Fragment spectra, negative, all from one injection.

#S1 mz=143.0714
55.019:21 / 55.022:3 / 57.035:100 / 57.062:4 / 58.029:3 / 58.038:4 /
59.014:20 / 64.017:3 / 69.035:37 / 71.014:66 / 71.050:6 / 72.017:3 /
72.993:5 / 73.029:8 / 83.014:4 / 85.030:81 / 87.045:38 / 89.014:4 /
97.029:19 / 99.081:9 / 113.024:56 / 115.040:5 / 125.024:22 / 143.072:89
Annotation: Ion formula C7H11O3-; adduct and structure open. (p = 1.00). CE 27.5.
Annotated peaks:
- m/z 55.019 C3H3O- (C4H8O2 lost)
- m/z 57.035 C3H5O- (C4H6O2 lost)
- m/z 59.014 C2H3O2- (C5H8O lost)
- m/z 69.035 C4H5O- (C3H6O2 lost)
- m/z 71.014 C3H3O2- (C4H8O lost)
- m/z 71.050 C4H7O- (C3H4O2 lost)
- m/z 72.993 C2HO3- (C5H10 lost)
- m/z 73.029 C3H5O2- (C4H6O lost)
- m/z 83.014 C4H3O2- (C3H8O lost)
- m/z 85.030 C4H5O2- (C3H6O lost)
- m/z 87.045 C4H7O2- (C3H4O lost)
- m/z 97.029 C5H5O2- (C2H6O lost)
- m/z 99.081 C6H11O- (CO2 lost)
- m/z 113.024 C5H5O3- (C2H6 lost)
- m/z 115.040 C5H7O3- (C2H4 lost)
- m/z 143.072 C7H11O3- precursor

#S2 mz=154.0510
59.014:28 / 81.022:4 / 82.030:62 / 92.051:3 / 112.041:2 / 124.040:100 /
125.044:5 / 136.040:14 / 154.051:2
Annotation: Likely formula C7H9NO3 ([M-H]-, ion C7H8NO3-). (p = 0.92). CE 27.5.
Annotated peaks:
- m/z 59.014 C2H3O2- (C5H5NO lost)
- m/z 82.030 C4H4NO- (C3H4O2 lost)
- m/z 124.040 C6H6NO2- (CH2O lost)
- m/z 136.040 C7H6NO2- (H2O lost)
- m/z 154.051 C7H8NO3- precursor

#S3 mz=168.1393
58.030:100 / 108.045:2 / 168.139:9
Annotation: Likely formula C10H19NO ([M-H]-, ion C10H18NO-). (p = 0.93). CE 27.5.
Annotated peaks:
- m/z 58.030 C2H4NO- (C8H14 lost)
- m/z 168.139 C10H18NO- precursor

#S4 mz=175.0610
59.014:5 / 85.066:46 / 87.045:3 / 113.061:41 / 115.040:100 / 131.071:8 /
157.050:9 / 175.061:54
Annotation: 2-Isopropylmalic acid, C7H12O5, [M-H]-, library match (level 2). SMILES C(=O)(O)C(O)(CC(=O)O)C(C)C. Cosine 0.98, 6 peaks. CE 27.5.
Annotated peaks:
- m/z 59.014 C2H3O2- acetate or sugar cross-ring ion
- m/z 85.066 C5H9O- (C2H2O4 lost)
- m/z 87.045 C4H7O2- (C3H4O3 lost)
- m/z 113.061 C6H9O2- (CH2O3 lost)
- m/z 115.040 C5H7O3- (*C(O)(C(=O)O)C(C)C)
- m/z 131.071 C6H11O3- (CO2 lost)
- m/z 157.050 C7H9O4- (H2O lost)
- m/z 175.061 C7H11O5- precursor

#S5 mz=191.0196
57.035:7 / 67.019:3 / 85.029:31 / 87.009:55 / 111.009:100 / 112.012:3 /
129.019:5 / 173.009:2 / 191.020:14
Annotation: [M-H]-, C6H8O7, O=C(O)CC(O)(CC(=O)O)C(=O)O, Citric acid [level 2]. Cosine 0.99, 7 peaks. CE 27.5.
Annotated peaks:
- m/z 57.035 C3H5O- (C3H2O6 lost)
- m/z 85.029 C4H5O2- (C2H2O5 lost)
- m/z 87.009 C3H3O3- (C3H4O4 lost)
- m/z 111.009 C5H3O3- (CH4O4 lost)
- m/z 129.019 C5H5O4- (CH2O3 lost)
- m/z 173.009 C6H5O6- (H2O lost)
- m/z 191.020 C6H7O7- precursor

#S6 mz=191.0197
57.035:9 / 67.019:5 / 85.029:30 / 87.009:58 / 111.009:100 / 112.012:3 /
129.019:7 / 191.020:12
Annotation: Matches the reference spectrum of Citric acid. Formula C6H8O7, ion [M-H]-, structure O=C(O)CC(O)(CC(=O)O)C(=O)O. Isomers are not excluded. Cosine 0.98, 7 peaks. CE 27.5.
Annotated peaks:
- m/z 57.035 C3H5O- (C3H2O6 lost)
- m/z 85.029 C4H5O2- (C2H2O5 lost)
- m/z 87.009 C3H3O3- (C3H4O4 lost)
- m/z 111.009 C5H3O3- (CH4O4 lost)
- m/z 129.019 C5H5O4- (CH2O3 lost)
- m/z 191.020 C6H7O7- precursor

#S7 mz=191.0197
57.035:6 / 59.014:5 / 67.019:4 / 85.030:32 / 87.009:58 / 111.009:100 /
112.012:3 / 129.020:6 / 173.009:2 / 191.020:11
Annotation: C6H8O7, seen as [M-H]-. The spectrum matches Citric acid, O=C(O)C(O)(CC(=O)O)CC(=O)O (MSI level 2). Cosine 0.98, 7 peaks. CE 27.5.
Annotated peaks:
- m/z 57.035 C3H5O- (C3H2O6 lost)
- m/z 85.030 C4H5O2- (C2H2O5 lost)
- m/z 87.009 C3H3O3- (C3H4O4 lost)
- m/z 111.009 C5H3O3- (CH4O4 lost)
- m/z 129.020 C5H5O4- (CH2O3 lost)
- m/z 173.009 C6H5O6- (H2O lost)
- m/z 191.020 C6H7O7- precursor

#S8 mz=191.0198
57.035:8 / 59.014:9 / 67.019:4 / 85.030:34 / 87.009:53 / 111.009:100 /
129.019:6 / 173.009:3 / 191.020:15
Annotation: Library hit: Citric acid; C6H8O7; [M-H]-; C(=O)(O)CC(O)(CC(=O)O)C(=O)O. Stereochemistry is not determined. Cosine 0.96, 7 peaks. CE 27.5.
Annotated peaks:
- m/z 57.035 C3H5O- (C3H2O6 lost)
- m/z 59.014 C2H3O2- acetate or sugar cross-ring ion
- m/z 67.019 C4H3O- (C2H4O6 lost)
- m/z 85.030 C4H5O2- (C2H2O5 lost)
- m/z 87.009 C3H3O3- (C3H4O4 lost)
- m/z 111.009 C5H3O3- (CH4O4 lost)
- m/z 129.019 C5H5O4- (CH2O3 lost)
- m/z 191.020 C6H7O7- precursor

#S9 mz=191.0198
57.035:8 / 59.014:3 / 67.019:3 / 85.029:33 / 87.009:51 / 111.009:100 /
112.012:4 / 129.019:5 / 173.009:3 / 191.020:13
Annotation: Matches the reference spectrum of Citric acid. Formula C6H8O7, ion [M-H]-, structure O=C(O)CC(O)(CC(=O)O)C(=O)O. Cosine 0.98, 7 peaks. CE 27.5.
Annotated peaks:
- m/z 57.035 C3H5O- (C3H2O6 lost)
- m/z 85.029 C4H5O2- (C2H2O5 lost)
- m/z 87.009 C3H3O3- (C3H4O4 lost)
- m/z 111.009 C5H3O3- (CH4O4 lost)
- m/z 129.019 C5H5O4- (CH2O3 lost)
- m/z 173.009 C6H5O6- (H2O lost)
- m/z 191.020 C6H7O7- precursor

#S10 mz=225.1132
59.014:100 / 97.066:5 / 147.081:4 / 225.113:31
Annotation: Ion formula C12H17O4-; adduct and structure open. (p = 1.00). CE 27.5.
Annotated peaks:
- m/z 59.014 C2H3O2- (C10H14O2 lost)
- m/z 97.066 C6H9O- (C6H8O3 lost)
- m/z 147.081 C10H11O- (C2H6O3 lost)
- m/z 225.113 C12H17O4- precursor

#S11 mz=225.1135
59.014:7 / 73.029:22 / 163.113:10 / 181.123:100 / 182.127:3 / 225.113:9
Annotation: Ion formula C12H17O4-; adduct and structure open. (p = 1.00). CE 27.5.
Annotated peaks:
- m/z 59.014 C2H3O2- (C10H14O2 lost)
- m/z 73.029 C3H5O2- (C9H12O2 lost)
- m/z 163.113 C11H15O- (CH2O3 lost)
- m/z 181.123 C11H17O2- (CO2 lost)
- m/z 225.113 C12H17O4- precursor

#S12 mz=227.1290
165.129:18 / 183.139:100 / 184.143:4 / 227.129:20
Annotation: Ion formula C12H19O4-; adduct and structure open. Class: Fatty Acyls. (p = 1.00). CE 27.5.
Annotated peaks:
- m/z 165.129 C11H17O- (CH2O3 lost)
- m/z 183.139 C11H19O2- (CO2 lost)
- m/z 227.129 C12H19O4- precursor

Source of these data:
Organism listed for the study: Glycine max
Instrument: Q Exactive
Project: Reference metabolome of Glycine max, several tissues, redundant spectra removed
